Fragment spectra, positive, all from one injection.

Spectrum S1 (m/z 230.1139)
> 10 % at m/z 70.0655 [C4H8N+ (loss of C5H8N2O4)]; 81.0337 [C5H5O+ (loss of C4H11N3O3)]; 184.1085 [C8H14N3O2+ (loss of CH2O2)]; 230.1135 [C9H16N3O4+ precursor].
≤ 10 % at m/z 86.0966 [C5H12N+ (loss of C4H4N2O4)]; 90.0550 [C3H8NO2+ (loss of C6H8N2O2)]; 98.0601 [C5H8NO+ (loss of C4H8N2O3)]; 115.0868 [C5H11N2O+ (loss of C4H5NO3)]; 140.0710 [C7H10NO2+ (loss of C2H6N2O2)]; 141.0662 [C6H9N2O2+ (loss of C3H7NO2)]; 159.0766 [C6H11N2O3+ (loss of C3H5NO)]; 182.0815; 212.0922; 212.1033 [C9H14N3O3+ (loss of H2O)].
Best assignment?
Ion C9H16N3O4+, likely [M+H]+ of C9H15N3O4; structure open. Eluted at 23 s.

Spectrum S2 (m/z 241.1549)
> 10 % at m/z 141.1026 [C7H13N2O+ (loss of C5H8O2)]; 205.1340 [C12H17N2O+ (loss of 2 H2O)]; 223.1444 [C12H19N2O2+ (loss of H2O)]; 241.1549 [C12H21N2O3+ precursor].
≤ 10 % at m/z 55.0548 [C4H7+ (loss of C8H14N2O3)]; 70.0655 [C4H8N+ (loss of C8H13NO3)]; 101.0599 [C5H9O2+ (loss of C7H12N2O)]; 124.0760 [C7H10NO+ (loss of C5H11NO2)]; 140.0710 [C7H10NO2+ (loss of C5H11NO)]; 195.1497 [C11H19N2O+ (loss of CH2O2)]; 206.0927; 210.0876; 224.1029; 224.1479.
Which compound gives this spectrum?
The ion is C12H21N2O3+. Eluted at 25 s.
Possible structures for C12H20N2O3 [M+H]+ (probability): O=C(O)CCCCN1CCCC2C(=O)NCC21 18% | something else 82%

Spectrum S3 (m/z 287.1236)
> 10 % at m/z 70.0655 [C4H8N+]; 116.0709 [C5H10NO2+ (loss of C7H9NO4)]; 140.0710 [C7H10NO2+ (loss of C5H9NO4)]; 142.0866 [C7H12NO2+ (loss of C5H7NO4)]; 144.1022 [C7H14NO2+ (loss of C5H5NO4)]; 169.0973 [C8H13N2O2+ (loss of C4H6O4)]; 197.0926 [C9H13N2O3+ (loss of C3H6O3)]; 211.1081 [C10H15N2O3+ (loss of C2H4O3)]; 212.1115; 241.1185 [C11H17N2O4+ (loss of CH2O2)]; 244.0971; 269.1134 [C12H17N2O5+ (loss of H2O)]; 270.0763; 287.1219 [C12H19N2O6+ precursor].
What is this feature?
Ion C12H19N2O6+, likely [M+H]+ of C12H18N2O6; structure open. Eluted at 26 s.

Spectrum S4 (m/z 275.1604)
> 10 % at m/z 84.0809 [C5H10N+ (loss of C7H13NO5)]; 112.0759 [C6H10NO+ (loss of C6H13NO4)]; 130.0866 [C6H12NO2+ (loss of C6H11NO3)]; 140.0710 [C7H10NO2+ (loss of C5H13NO3)].
≤ 10 % at m/z 101.0599 [C5H9O2+ (loss of C7H14N2O3)]; 113.0792; 118.0865; 138.0553 [C7H8NO2+ (loss of C5H15NO3)]; 141.0742; 144.0658; 173.1287; 212.0920; 257.1495; 275.1600 [C12H23N2O5+ precursor].
Which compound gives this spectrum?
Ion C12H23N2O5+, likely [M+H]+ of C12H22N2O5; structure open. Likely class: Carboxylic acids and derivatives. Eluted at 30 s.

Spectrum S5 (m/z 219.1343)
> 10 % at m/z 60.0449 [C2H6NO+ (loss of C7H13NO3)]; 86.0966 [C5H12N+ (loss of C4H7NO4)]; 88.0394 [C3H6NO2+ (loss of C6H13NO2)]; 112.0759 [C6H10NO+ (loss of C3H9NO3)]; 132.1023 [C6H14NO2+ (loss of C3H5NO2)]; 144.1023 [C7H14NO2+ (loss of C2H5NO2)]; 156.1021 [C8H14NO2+ (loss of CH5NO2)]; 173.1288 [C8H17N2O2+ (loss of CH2O2)]; 174.1127 [C8H16NO3+ (loss of CH3NO)]; 202.1078 [C9H16NO4+ (loss of NH3)]; 219.1342 [C9H19N2O4+ precursor].
≤ 10 % at m/z 87.0554 [C3H7N2O+ (loss of C6H12O3)]; 101.0598 [C5H9O2+ (loss of C4H10N2O2)]; 201.1238 [C9H17N2O3+ (loss of H2O)].
Which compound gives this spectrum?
Ion C9H19N2O4+, likely [M+H]+ of C9H18N2O4; structure open. Likely class: Carboxylic acids and derivatives. Eluted at 32 s.
Possible structures for C9H18N2O4 [M+H]+ (probability): Ser-Ile, CCC(C)C(NC(=O)C(N)CO)C(=O)O 6% | Serylleucine, CC(C)CC(NC(=O)C(N)CO)C(=O)O 5% | something else 89%

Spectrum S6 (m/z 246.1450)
> 10 % at m/z 100.0758 [C5H10NO+ (loss of C5H10N2O3)]; 101.0599 [C5H9O2+ (loss of C5H11N3O2)]; 104.0707 [C4H10NO2+ (loss of C6H10N2O2)]; 118.0865 [C5H12NO2+ (loss of C5H8N2O2)]; 166.0865 [C9H12NO2+ (loss of CH8N2O2)]; 212.0921; 246.1449 [C10H20N3O4+ precursor].
≤ 10 % at m/z 86.0602 [C4H8NO+ (loss of C6H12N2O3)]; 86.0966 [C5H12N+ (loss of C5H8N2O4)]; 87.0442 [C4H7O2+ (loss of C6H13N3O2)]; 87.0554 [C3H7N2O+ (loss of C7H13NO3)]; 141.1026 [C7H13N2O+ (loss of C3H7NO3)]; 187.1082 [C8H15N2O3+ (loss of C2H5NO)]; 229.1184 [C10H17N2O4+ (loss of NH3)].
Identity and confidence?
Ion C10H20N3O4+, likely [M+H]+ of C10H19N3O4; structure open. Likely class: Carboxylic acids and derivatives. Eluted at 33 s.
Possible structures for C10H19N3O4 [M+H]+ (probability): Asparaginyl-Isoleucine, CCC(C)C(NC(=O)C(N)CC(N)=O)C(=O)O 6% | Asn-Leu, CC(C)CC(NC(=O)C(N)CC(N)=O)C(=O)O 5% | something else 89%

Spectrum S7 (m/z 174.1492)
> 10 % at m/z 55.0548 [C4H7+ (loss of C5H13NO2)]; 74.0967 [C4H12N+ (loss of C5H8O2)]; 83.0493 [C5H7O+ (loss of C4H13NO)]; 97.0649 [C6H9O+ (loss of C3H11NO)]; 99.0441; 100.0758 [C5H10NO+ (loss of C4H10O)]; 101.0599 [C5H9O2+ (loss of C4H11N)]; 111.0442; 115.0756 [C6H11O2+ (loss of C3H9N)]; 129.0549; 139.0757; 156.1021; 174.1492 [C9H20NO2+ precursor].
≤ 10 % at m/z 111.0806 [C7H11O+ (loss of C2H9NO)].
Best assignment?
Ion C9H20NO2+, likely [M+H]+ of C9H19NO2; structure open. Eluted at 34 s.

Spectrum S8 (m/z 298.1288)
> 10 % at m/z 101.0599 [C5H9O2+ (loss of C9H11NO4)]; 120.0810 [C8H10N+ (loss of C6H10O6)]; 126.0553 [C6H8NO2+ (loss of C8H12O4)]; 131.0581; 132.0811 [C9H10N+ (loss of C5H10O6)]; 181.0974; 199.1082; 216.1021 [C13H14NO2+ (loss of CH6O4)]; 226.1077 [C11H16NO4+ (loss of C3H4O2)]; 234.1127 [C13H16NO3+ (loss of CH2O2 + H2O)]; 262.1077 [C14H16NO4+ (loss of 2 H2O)]; 280.1182 [C14H18NO5+ (loss of H2O)]; 281.1223; 298.1281 [C14H20NO6+ precursor].
What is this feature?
Ion C14H20NO6+, likely [M+H]+ of C14H19NO6; structure open. Likely class: Carboxylic acids and derivatives. Eluted at 35 s.
Possible structures for C14H19NO6 [M+H]+ (probability): O=C(O)C(Cc1ccccc1)NCC1(O)OCC(O)C1O 24% | O=C(O)C(Cc1ccccc1)NCC(=O)C(O)C(O)CO 19% | something else 57%

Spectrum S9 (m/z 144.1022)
> 10 % at m/z 84.9599; 86.0966 [C5H12N+ (loss of C2H2O2)]; 98.0602 [C5H8NO+ (loss of C2H6O)]; 98.0966 [C6H12N+ (loss of CH2O2)]; 100.1122 [C6H14N+ (loss of CO2)]; 121.9664; 126.0917 [C7H12NO+ (loss of H2O)]; 144.1022 [C7H14NO2+ precursor].
≤ 10 % at m/z 69.0703 [C5H9+ (loss of C2H5NO2)]; 84.0446 [C4H6NO+ (loss of C3H8O)]; 87.0442 [C4H7O2+ (loss of C3H7N)]; 97.0649 [C6H9O+ (loss of CH5NO)]; 102.9704; 127.0950.
What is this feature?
The ion is C7H14NO2+. Eluted at 35 s.

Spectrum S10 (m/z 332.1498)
> 10 % at m/z 87.0442 [C4H7O2+]; 246.1127 [C14H16NO3+ (loss of C4H6O2)]; 271.1204 [C16H17NO3+•]; 332.1494 [C18H22NO5+ precursor].
≤ 10 % at m/z 72.0811 [C4H10N+]; 86.0965 [C5H12N+]; 101.0598 [C5H9O2+]; 116.0709 [C5H10NO2+]; 125.0236 [C6H5O3+]; 149.0600 [C9H9O2+ (loss of C9H13NO3)]; 185.0840 [C12H11NO+•]; 186.0921 [C12H12NO+ (loss of C6H10O4)]; 232.0971 [C13H14NO3+ (loss of C5H8O2)]; 236.0918 [C12H14NO4+ (loss of C6H8O)].
Which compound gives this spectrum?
Ion formula probably C18H22NO5+. Eluted at 39 s.

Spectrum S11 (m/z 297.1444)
> 10 % at m/z 55.0548 [C4H7+]; 101.0599 [C5H9O2+ (loss of C9H12N2O3)]; 120.0811 [C8H10N+ (loss of C6H11NO5)]; 133.0764 [C8H9N2+ (loss of C6H12O5)]; 179.0819 [C9H11N2O2+ (loss of C5H10O3)]; 197.0925 [C9H13N2O3+ (loss of C5H8O2)]; 234.1128 [C13H16NO3+ (loss of CH5NO2)]; 262.1076 [C14H16NO4+ (loss of H2O + NH3)]; 280.1183 [C14H18NO5+ (loss of NH3)]; 297.1441 [C14H21N2O5+ precursor].
≤ 10 % at m/z 70.0655 [C4H8N+]; 81.0336 [C5H5O+]; 83.0494 [C5H7O+]; 252.1228 [C13H18NO4+ (loss of CH3NO)].
Identity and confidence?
Formula only (level 4): ion C14H21N2O5+; adduct uncertain. Eluted at 40 s.

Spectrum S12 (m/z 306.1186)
> 10 % at m/z 85.0286 [C4H5O2+]; 109.0286 [C6H5O2+ (loss of C6H15NO6)]; 127.0393 [C6H7O3+ (loss of C6H13NO5)]; 145.0499 [C6H9O4+ (loss of C6H11NO4)].
≤ 10 % at m/z 69.0339 [C4H5O+]; 81.0337 [C5H5O+]; 97.0285 [C5H5O2+]; 99.0441; 128.0426; 163.0600; 180.0871; 246.0764; 271.0816; 288.0866.
Best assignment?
The ion is C12H20NO8+. Likely class: Organooxygen compounds. Eluted at 41 s.

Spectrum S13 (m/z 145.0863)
> 10 % at m/z 81.0701 [C6H9+ (loss of CH2O2 + H2O)]; 84.9599; 85.0286 [C4H5O2+ (loss of C3H8O)]; 85.0649 [C5H9O+ (loss of C2H4O2)]; 100.1122; 109.0650 [C7H9O+ (loss of 2 H2O)]; 121.9664; 127.0757 [C7H11O2+ (loss of H2O)].
≤ 10 % at m/z 72.0811; 87.0442 [C4H7O2+ (loss of C3H6O)]; 98.0602; 99.0442 [C5H7O2+ (loss of C2H6O)]; 126.0917; 128.0789.
Identity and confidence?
Ion C7H13O3+, likely [M+H]+ of C7H12O3; structure open. Eluted at 41 s.
Possible structures for C7H12O3 [M+H]+ (probability): 3-(oxolan-2-yl)propanoic acid, O=C(O)CCC1CCCO1 6% | 5-(2-hydroxypropyl)oxolan-2-one, CC(O)CC1CCC(=O)O1 4% | something else 90%

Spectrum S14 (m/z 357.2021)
> 10 % at m/z 84.0810 [C5H10N+]; 129.1025 [C6H13N2O+]; 257.1498 [C12H21N2O4+ (loss of C5H8O2)]; 357.2022 [C17H29N2O6+ precursor].
≤ 10 % at m/z 55.0548 [C4H7+]; 70.0656 [C4H8N+]; 86.0965 [C5H12N+]; 101.0598 [C5H9O2+]; 116.0709 [C5H10NO2+]; 130.0866 [C6H12NO2+]; 139.0870 [C7H11N2O+]; 151.0390 [C8H7O3+]; 239.1395 [C12H19N2O3+ (loss of C5H10O3)]; 242.1863.
Identity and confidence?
Formula C17H28N2O6 ([M+H]+), rings plus double bonds: 5. No structure assigned. Eluted at 43 s.

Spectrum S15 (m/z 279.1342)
> 10 % at m/z 116.0709 [C5H10NO2+ (loss of C9H9NO2)]; 136.0761 [C8H10NO+ (loss of C6H9NO3)]; 261.1237 [C14H17N2O3+ (loss of H2O)]; 262.1275; 279.1341 [C14H19N2O4+ precursor].
≤ 10 % at m/z 55.0552; 70.0659 [C4H8N+]; 81.0342 [C5H5O+ (loss of C9H14N2O3)]; 101.0599; 114.0552; 117.0742; 137.0792; 161.0711 [C9H9N2O+ (loss of C5H10O3)]; 262.1079 [C14H16NO4+ (loss of NH3)].
Which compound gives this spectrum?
Ion C14H19N2O4+, likely [M+H]+ of C14H18N2O4; structure open. Likely class: Carboxylic acids and derivatives. Eluted at 46 s.
Possible structures for C14H18N2O4 [M+H]+ (probability): tyrosyl-proline, NC(Cc1ccc(O)cc1)C(=O)N1CCCC1C(=O)O 30% | something else 70%

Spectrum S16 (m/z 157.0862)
> 10 % at m/z 55.9349; 83.0130 [C4H3O2+ (loss of C4H10O)]; 97.0650 [C6H9O+ (loss of C2H4O2)]; 106.9921; 111.0807 [C7H11O+ (loss of CH2O2)]; 112.0759; 113.0599 [C6H9O2+ (loss of C2H4O)]; 125.0028; 128.9510; 139.0757 [C8H11O2+ (loss of H2O)]; 157.0861 [C8H13O3+ precursor].
≤ 10 % at m/z 135.9458; 140.0790; 141.0550 [C7H9O3+ (loss of CH4)].
Which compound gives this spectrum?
Ion C8H13O3+, likely [M+H]+ of C8H12O3; structure open. Eluted at 46 s.

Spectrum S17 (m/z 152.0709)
> 10 % at m/z 110.0602 [C6H8NO+ (loss of C2H2O)]; 152.0708 [C8H10NO2+ precursor].
≤ 10 % at m/z 59.0496; 65.0390; 92.0496; 100.0245; 110.0089; 111.0443; 111.0636; 128.0195; 129.0199; 130.0171; 134.0604; 135.0555.
Which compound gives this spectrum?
The ion is C8H10NO2+. Likely class: Phenols. Eluted at 47 s.

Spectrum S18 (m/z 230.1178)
> 10 % at m/z 86.0966; 116.0709 [C5H10NO2+ (loss of C9H6)]; 230.1178 [C14H16NO2+ precursor].
≤ 10 % at m/z 69.0703 [C5H9+ (loss of C9H7NO2)]; 70.0655 [C4H8N+ (loss of C10H8O2)]; 87.1000; 117.0742; 215.0943 [C13H13NO2+•]; 216.0977.
Which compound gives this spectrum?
Ion C14H16NO2+, likely [M+H]+ of C14H15NO2; structure open. Eluted at 49 s.
Possible structures for C14H15NO2 [M+H]+ (probability): 5-methoxy-2,3,4,10-tetrahydro-1H-acridin-9-one, COc1cccc2c(=O)c3c([nH]c12)CCCC3 11% | 6-methoxy-2,4-dimethyl-2,3-dihydrofuro[3,2-c]quinoline, COc1cccc2c3c(c(C)nc12)CC(C)O3 6% | something else 83%

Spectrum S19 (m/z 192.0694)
> 10 % at m/z 55.0184 [C3H3O+ (loss of C4H11NO2S)]; 86.0602 [C4H8NO+ (loss of C3H6O2S)]; 105.0007 [C3H5O2S+ (loss of C4H9NO)]; 132.0481 [C5H10NOS+ (loss of C2H4O2)]; 133.0322 [C5H9O2S+ (loss of C2H5NO)]; 174.0590 [C7H12NO2S+ (loss of H2O)].
≤ 10 % at m/z 87.0636; 102.0373 [C4H8NS+ (loss of C3H6O3)]; 114.0375; 115.0215 [C5H7OS+ (loss of C2H7NO2)]; 128.0195; 133.0513; 146.0603; 147.0638.
Identity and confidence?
The ion is C7H14NO3S+. Likely class: Carboxylic acids and derivatives. Eluted at 51 s.

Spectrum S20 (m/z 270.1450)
> 10 % at m/z 152.0821 [C7H10N3O+ (loss of C5H10O3)]; 211.1445 [C11H19N2O2+ (loss of CHNO2)]; 270.1449 [C12H20N3O4+ precursor].
≤ 10 % at m/z 55.0548 [C4H7+]; 87.0442 [C4H7O2+ (loss of C8H13N3O2)]; 101.0599 [C5H9O2+ (loss of C7H11N3O2)]; 115.0393 [C5H7O3+ (loss of C7H13N3O)]; 139.0394 [C7H7O3+ (loss of C5H13N3O)]; 183.1496 [C10H19N2O+ (loss of C2HNO3)]; 234.1237 [C12H16N3O2+ (loss of 2 H2O)]; 235.1441; 252.1346 [C12H18N3O3+ (loss of H2O)]; 253.1546; 253.1664.
What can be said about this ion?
Ion formula probably C12H20N3O4+. Eluted at 53 s.

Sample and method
Organism or sample type: Homo sapiens
Instrument: Q Exactive
Study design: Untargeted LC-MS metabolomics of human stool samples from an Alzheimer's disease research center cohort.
Material: stool
Project: U19 Stanford ADRC Samples
Repository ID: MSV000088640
